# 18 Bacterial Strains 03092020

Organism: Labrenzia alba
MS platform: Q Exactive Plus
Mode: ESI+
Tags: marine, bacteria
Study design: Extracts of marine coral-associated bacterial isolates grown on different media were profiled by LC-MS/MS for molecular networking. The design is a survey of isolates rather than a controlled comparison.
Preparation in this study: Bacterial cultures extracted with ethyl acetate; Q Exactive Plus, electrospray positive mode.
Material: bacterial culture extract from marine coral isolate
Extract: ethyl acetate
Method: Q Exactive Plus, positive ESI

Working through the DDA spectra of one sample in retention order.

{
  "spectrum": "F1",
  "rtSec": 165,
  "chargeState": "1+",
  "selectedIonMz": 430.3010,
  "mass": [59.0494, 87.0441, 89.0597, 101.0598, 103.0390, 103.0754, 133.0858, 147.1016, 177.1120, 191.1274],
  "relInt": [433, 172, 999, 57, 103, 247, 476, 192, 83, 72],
  "annotation": ["C3H7O+", "C4H7O2+", "C4H9O2+", "C5H9O2+", "C4H7O3+", "C5H11O2+", "C6H13O3+", "C7H15O3+", "C8H17O4+", "C9H19O4+"]
}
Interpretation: C19H44NO9+; most likely C19H40O9 as [M+NH4]+. No structure assigned. Likely class: Organooxygen compounds. Confidence 0.98.

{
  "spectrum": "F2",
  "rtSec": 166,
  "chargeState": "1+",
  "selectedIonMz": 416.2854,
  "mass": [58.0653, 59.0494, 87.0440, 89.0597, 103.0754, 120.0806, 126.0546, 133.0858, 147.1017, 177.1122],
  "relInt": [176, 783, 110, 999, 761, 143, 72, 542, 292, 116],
  "annotation": ["", "C3H7O+", "C4H7O2+", "C4H9O2+", "C5H11O2+", "", "", "C6H13O3+", "C7H15O3+", "C8H17O4+"]
}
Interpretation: C18H42NO9+; most likely C18H38O9 as [M+NH4]+. No structure assigned. Likely class: Organooxygen compounds. Confidence 0.96.
Ranked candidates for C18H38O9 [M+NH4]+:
  0.13 CC(O)COC(C)COCCOCCOCCOCCOCCOCCO (in silico)
  0.05 COCCOCCOCCOCCOCCOCCOCCOCCCO
  0.05 COCCOCCOCCOCCOCCOCCOCCOCCOC
  0.03 CC(CO)OCC(C)OCCOCCOCCOCCOCCOCCO (in silico)
  0.74 not listed

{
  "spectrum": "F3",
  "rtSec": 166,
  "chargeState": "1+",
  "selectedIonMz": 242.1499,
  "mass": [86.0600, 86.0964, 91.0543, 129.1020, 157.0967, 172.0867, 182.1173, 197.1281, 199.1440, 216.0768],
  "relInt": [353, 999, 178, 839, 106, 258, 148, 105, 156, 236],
  "annotation": ["C4H8NO+", "C5H12N+", "C7H7+", "C6H13N2O+", "C7H13N2O2+ (C4H7NO lost)", "C10H10N3+ (CH10O3 lost)", "C10H16NO2+ (CH4N2O lost)", "C10H17N2O2+ (CH3NO lost)", "C10H19N2O2+ (HNCO lost)", ""]
}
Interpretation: Best ion formula, uncertain: C11H20N3O3+. Confidence 0.59.

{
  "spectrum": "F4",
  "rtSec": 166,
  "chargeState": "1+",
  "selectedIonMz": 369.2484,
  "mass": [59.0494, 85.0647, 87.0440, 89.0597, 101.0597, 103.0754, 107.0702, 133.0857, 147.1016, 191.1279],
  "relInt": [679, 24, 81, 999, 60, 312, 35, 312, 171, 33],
  "annotation": ["C3H7O+", "", "C4H7O2+", "C4H9O2+", "C5H9O2+", "C5H11O2+", "", "C6H13O3+", "C7H15O3+", ""]
}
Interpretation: C17H37O8+; most likely C17H36O8 as [M+H]+. No structure assigned. Confidence 0.98.

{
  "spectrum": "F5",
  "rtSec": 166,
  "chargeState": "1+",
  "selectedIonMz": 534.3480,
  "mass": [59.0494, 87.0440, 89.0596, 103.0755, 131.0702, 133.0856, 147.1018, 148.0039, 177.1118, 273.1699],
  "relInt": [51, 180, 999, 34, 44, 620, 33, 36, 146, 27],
  "annotation": ["C3H7O+", "C4H7O2+", "C4H9O2+", "", "C6H11O3+", "C6H13O3+", "", "", "C8H17O4+", ""]
}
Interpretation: C23H52NO12+; most likely C23H48O12 as [M+NH4]+. No structure assigned. Confidence 0.98.
Ranked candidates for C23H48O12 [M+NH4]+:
  0.30 CC(O)COCCOCCOCCOCCOCCOCCOCCOCCOCCOCCO
  0.28 COCCOCCOCCOCCOCCOCCOCCOCCOCCOCCOCCO
  0.12 OCCCOCCOCCOCCOCCOCCOCCOCCOCCOCCOCCO
  0.03 CC(CO)OCCOCCOCCOCCOCCOCCOCCOCCOCCOCCO (in silico)
  0.27 not listed

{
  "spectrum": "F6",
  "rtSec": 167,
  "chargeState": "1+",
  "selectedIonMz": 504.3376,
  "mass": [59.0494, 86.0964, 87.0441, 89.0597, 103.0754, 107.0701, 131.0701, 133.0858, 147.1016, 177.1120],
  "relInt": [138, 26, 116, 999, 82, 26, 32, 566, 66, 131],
  "annotation": ["C3H7O+", "", "C4H7O2+", "C4H9O2+", "C5H11O2+", "", "", "C6H13O3+", "C7H15O3+", "C8H17O4+"]
}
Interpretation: C22H50NO11+; most likely C22H46O11 as [M+NH4]+. No structure assigned. Confidence 0.99.
Ranked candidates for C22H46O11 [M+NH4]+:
  0.08 CC(O)COC(C)COCCOCCOCCOCCOCCOCCOCCOCCO (in silico)
  0.08 COCCOCCOCCOCCOCCOCCOCCOCCOCCOCCOC
  0.03 COCCOCCOCCOCCOCCOCCOCCOCCOCCOCCCO
  0.81 not listed

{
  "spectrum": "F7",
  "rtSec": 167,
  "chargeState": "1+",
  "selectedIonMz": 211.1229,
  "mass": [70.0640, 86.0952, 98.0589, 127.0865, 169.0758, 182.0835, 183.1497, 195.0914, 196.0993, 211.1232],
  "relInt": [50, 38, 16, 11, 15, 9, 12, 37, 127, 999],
  "annotation": ["", "", "", "", "C11H9N2+ (C3H6 lost)", "", "", "C13H11N2+ (CH4 lost)", "C13H12N2+•", "C14H15N2+ (precursor)"]
}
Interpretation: Ion formula C14H15N2+; adduct and structure open. Confidence 0.99.
Ranked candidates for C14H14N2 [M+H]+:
  0.13 1-propan-2-yl-9H-pyrido[3,4-b]indole, CC(C)c1nccc2c1[nH]c1ccccc12
  0.87 not listed

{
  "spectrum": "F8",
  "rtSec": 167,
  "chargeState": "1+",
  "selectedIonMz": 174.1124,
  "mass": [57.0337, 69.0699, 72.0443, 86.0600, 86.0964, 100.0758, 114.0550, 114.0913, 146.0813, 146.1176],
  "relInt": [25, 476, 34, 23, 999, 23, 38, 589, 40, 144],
  "annotation": ["", "C5H9+", "", "", "C5H12N+ (C3H4O3 lost)", "", "", "C6H12NO+ (C2H4O2 lost)", "C6H12NO3+ (C2H4 lost)", "C7H16NO2+ (CO lost)"]
}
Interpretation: C8H16NO3+; most likely C8H15NO3 as [M+H]+. No structure assigned. Confidence 0.97.

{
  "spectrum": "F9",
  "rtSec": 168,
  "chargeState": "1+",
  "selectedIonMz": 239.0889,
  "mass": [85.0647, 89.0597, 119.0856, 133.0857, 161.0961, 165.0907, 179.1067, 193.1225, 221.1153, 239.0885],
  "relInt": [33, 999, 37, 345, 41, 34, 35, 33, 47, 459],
  "annotation": ["", "C4H9O2+", "", "C6H13O3+", "", "", "", "", "", "C10H16NaO5+ (precursor)"]
}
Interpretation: C10H16NaO5+; most likely C10H16O5 as [M+Na]+. No structure assigned. Confidence 0.90.

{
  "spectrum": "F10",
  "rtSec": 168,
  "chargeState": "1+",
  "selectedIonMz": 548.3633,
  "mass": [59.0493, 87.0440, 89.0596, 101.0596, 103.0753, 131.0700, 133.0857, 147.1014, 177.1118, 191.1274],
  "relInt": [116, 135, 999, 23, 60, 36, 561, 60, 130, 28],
  "annotation": ["C3H7O+", "C4H7O2+", "C4H9O2+", "", "C5H11O2+", "", "C6H13O3+", "C7H15O3+", "C8H17O4+", ""]
}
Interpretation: C24H54NO12+; most likely C24H50O12 as [M+NH4]+. No structure assigned. Likely class: Organooxygen compounds. Confidence 0.93.
Ranked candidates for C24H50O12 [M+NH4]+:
  0.13 CCOCCOCCOCCOCCOCCOCCOCCOCCOCCOCCOCCO (in silico)
  0.87 not listed

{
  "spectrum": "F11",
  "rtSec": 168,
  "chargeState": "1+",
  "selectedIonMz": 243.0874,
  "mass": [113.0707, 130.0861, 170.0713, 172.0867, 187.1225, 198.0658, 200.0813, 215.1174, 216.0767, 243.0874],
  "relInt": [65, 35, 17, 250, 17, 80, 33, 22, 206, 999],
  "annotation": ["", "", "C10H8N3+ (C2H3NO2 lost)", "C10H10N3+ (C2HNO2 lost)", "", "C11H8N3O+ (CH3NO lost)", "C11H10N3O+ (HNCO lost)", "", "C11H10N3O2+ (HCN lost)", "C12H11N4O2+ (precursor)"]
}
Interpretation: Formula C12H10N4O2, ion [M+H]+. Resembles lumichrome (Cc1cc2nc3nc(O)nc(O)c3nc2cc1C) but not peak for peak; possibly an isomer.

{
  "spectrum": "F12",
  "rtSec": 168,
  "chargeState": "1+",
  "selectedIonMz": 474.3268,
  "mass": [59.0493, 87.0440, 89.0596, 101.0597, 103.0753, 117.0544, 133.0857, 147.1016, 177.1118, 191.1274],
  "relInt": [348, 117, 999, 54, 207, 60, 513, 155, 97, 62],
  "annotation": ["C3H7O+", "C4H7O2+", "C4H9O2+", "C5H9O2+", "C5H11O2+", "C5H9O3+", "C6H13O3+", "C7H15O3+", "C8H17O4+", "C9H19O4+"]
}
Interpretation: C21H48NO10+; most likely C21H44O10 as [M+NH4]+. No structure assigned. Likely class: Organooxygen compounds. Confidence 0.99.
Ranked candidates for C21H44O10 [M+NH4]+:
  0.12 CCOCCOCCOCCOCCOCCOCCOCCOCCOCCOC
  0.88 not listed

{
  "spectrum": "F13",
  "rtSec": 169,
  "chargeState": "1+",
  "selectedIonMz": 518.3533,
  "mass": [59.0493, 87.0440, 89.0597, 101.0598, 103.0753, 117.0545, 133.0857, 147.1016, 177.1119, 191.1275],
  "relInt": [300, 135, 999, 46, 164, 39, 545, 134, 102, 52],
  "annotation": ["C3H7O+", "C4H7O2+", "C4H9O2+", "C5H9O2+", "C5H11O2+", "", "C6H13O3+", "C7H15O3+", "C8H17O4+", "C9H19O4+"]
}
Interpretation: C23H52NO11+; most likely C23H48O11 as [M+NH4]+. No structure assigned. Likely class: Organooxygen compounds. Confidence 0.97.

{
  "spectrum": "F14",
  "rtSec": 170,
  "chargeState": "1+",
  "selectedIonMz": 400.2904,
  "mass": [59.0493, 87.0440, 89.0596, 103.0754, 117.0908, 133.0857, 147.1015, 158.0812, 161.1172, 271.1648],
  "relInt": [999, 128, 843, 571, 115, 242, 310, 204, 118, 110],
  "annotation": ["C3H7O+", "C4H7O2+", "C4H9O2+", "C5H11O2+", "C6H13O2+", "C6H13O3+", "C7H15O3+", "C7H12NO3+", "C8H17O3+", ""]
}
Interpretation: Ion formula C18H42NO8+; adduct and structure open. Likely class: Organooxygen compounds. Confidence 0.99.

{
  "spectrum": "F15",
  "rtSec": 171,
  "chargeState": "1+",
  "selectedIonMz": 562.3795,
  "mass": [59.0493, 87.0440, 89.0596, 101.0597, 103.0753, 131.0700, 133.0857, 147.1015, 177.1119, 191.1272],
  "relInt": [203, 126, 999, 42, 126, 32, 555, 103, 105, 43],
  "annotation": ["C3H7O+", "C4H7O2+", "C4H9O2+", "C5H9O2+", "C5H11O2+", "", "C6H13O3+", "C7H15O3+", "C8H17O4+", "C9H19O4+"]
}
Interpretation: C25H56NO12+; most likely C25H52O12 as [M+NH4]+. No structure assigned. Confidence 0.99.
Ranked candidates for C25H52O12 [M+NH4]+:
  0.06 CC(C)OCCOCCOCCOCCOCCOCCOCCOCCOCCOCCOCCO
  0.05 CCOCCOCCOCCOCCOCCOCCOCCOCCOCCOCCOCCOC
  0.04 CC(COCCOCCOCCOCCOCCO)OCC(C)OCC(C)OCCOCCOCCO (in silico)
  0.85 not listed

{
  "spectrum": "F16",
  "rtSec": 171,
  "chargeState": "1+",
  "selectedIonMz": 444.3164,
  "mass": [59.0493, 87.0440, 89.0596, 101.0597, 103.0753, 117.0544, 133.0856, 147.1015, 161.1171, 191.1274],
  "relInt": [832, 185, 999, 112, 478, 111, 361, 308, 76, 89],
  "annotation": ["C3H7O+", "C4H7O2+", "C4H9O2+", "C5H9O2+", "C5H11O2+", "C5H9O3+", "C6H13O3+", "C7H15O3+", "C8H17O3+", "C9H19O4+"]
}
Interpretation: C20H46NO9+; most likely C20H42O9 as [M+NH4]+. No structure assigned. Likely class: Organooxygen compounds. Confidence 0.97.

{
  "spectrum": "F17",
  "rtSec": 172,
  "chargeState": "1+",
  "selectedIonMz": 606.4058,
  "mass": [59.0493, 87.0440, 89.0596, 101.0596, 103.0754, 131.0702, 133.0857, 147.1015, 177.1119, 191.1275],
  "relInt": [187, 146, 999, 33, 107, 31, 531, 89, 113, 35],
  "annotation": ["C3H7O+", "C4H7O2+", "C4H9O2+", "", "C5H11O2+", "", "C6H13O3+", "C7H15O3+", "C8H17O4+", ""]
}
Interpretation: C27H60NO13+; most likely C27H56O13 as [M+NH4]+. No structure assigned. Likely class: Organooxygen compounds. Confidence 0.99.

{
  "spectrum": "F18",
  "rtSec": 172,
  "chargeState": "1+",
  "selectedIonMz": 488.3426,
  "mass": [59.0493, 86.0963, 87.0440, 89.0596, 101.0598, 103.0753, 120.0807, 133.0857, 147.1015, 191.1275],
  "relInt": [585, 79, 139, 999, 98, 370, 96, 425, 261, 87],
  "annotation": ["C3H7O+", "", "C4H7O2+", "C4H9O2+", "C5H9O2+", "C5H11O2+", "", "C6H13O3+", "C7H15O3+", "C9H19O4+"]
}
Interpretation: C22H50NO10+; most likely C22H46O10 as [M+NH4]+. No structure assigned. Confidence 0.98.
Ranked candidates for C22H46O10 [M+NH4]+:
  0.28 CCCOCCOCCOCCOCCOCCOCCOCCOCCOCCOC
  0.11 COCCOCCOCCOCCOCCOCCOCCOCCOCCOC(C)C
  0.61 not listed

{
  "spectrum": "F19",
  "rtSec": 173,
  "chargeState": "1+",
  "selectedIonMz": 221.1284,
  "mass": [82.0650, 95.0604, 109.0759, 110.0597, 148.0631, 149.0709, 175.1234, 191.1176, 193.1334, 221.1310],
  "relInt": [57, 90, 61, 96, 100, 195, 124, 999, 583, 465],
  "annotation": ["C5H8N+", "C5H7N2+", "C6H9N2+", "C6H8NO+", "", "C8H9N2O+ (C4H8O lost)", "C11H15N2+ (CH2O2 lost)", "C11H15N2O+ (CH2O lost)", "C11H17N2O+ (CO lost)", "C12H17N2O2+ (precursor)"]
}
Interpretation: C12H17N2O2+; most likely C12H16N2O2 as [M+H]+. No structure assigned. Confidence 0.82.

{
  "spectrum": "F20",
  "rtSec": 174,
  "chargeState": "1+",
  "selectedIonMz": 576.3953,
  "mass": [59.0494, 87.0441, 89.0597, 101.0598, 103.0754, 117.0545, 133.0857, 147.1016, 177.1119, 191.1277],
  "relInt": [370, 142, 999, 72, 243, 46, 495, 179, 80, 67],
  "annotation": ["C3H7O+", "C4H7O2+", "C4H9O2+", "C5H9O2+", "C5H11O2+", "C5H9O3+", "C6H13O3+", "C7H15O3+", "C8H17O4+", "C9H19O4+"]
}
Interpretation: C26H58NO12+; most likely C26H54O12 as [M+NH4]+. No structure assigned. Confidence 0.98.
Ranked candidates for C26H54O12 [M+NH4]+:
  0.21 COCCOCCOCCOCCOCCOCCOCCOCCOCCOCCOCCOC(C)C
  0.09 CCCOCCOCCOCCOCCOCCOCCOCCOCCOCCOCCOCCOC
  0.04 CCCOCCOCCOCCOCC(COCCOCCOCCOC)OCCOCCOCCOC
  0.66 not listed
